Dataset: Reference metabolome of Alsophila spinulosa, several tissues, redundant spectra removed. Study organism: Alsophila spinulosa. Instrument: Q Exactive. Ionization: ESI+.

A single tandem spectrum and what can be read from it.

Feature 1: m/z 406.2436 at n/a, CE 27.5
57.071, 15 <C4H9+>; 67.055, 22 <C5H7+>; 69.034, 8 <C4H5O+>; 69.071, 13 <C5H9+>; 79.055, 8 <C6H7+>; 81.070, 46 <C6H9+>; 85.029, 22 <C4H5O2+>; 85.065, 100 <C5H9O+>; 93.070, 38 <C7H9+>; 95.086, 40 <C7H11+>; 97.029, 8 <C5H5O2+>; 97.065, 7 <C6H9O+>; 99.044, 11 <C5H7O2+>; 99.081, 8 <C6H11O+>; 107.086, 52 <C8H11+>; 109.101, 13 <C8H13+>; 121.101, 38 <C9H13+>; 123.117, 70 <C9H15+>; 135.080, 8 <C9H11O+>; 139.075, 13 <C8H11O2+>; 149.132, 41 <C11H17+>; 151.112, 7 <C10H15O+>; 153.091, 12 <C9H13O2+>; 173.133, 8 <C13H17+>; 191.143, 12 <C13H19O+>; 209.153, 32 <C13H21O2+ (loss of C6H15NO6)>; 227.164, 26 <C13H23O3+ (loss of C6H13NO5)>; 245.078, 25

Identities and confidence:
1 (406.2436): Likely formula C19H32O8 ([M+NH4]+, ion C19H36NO8+).
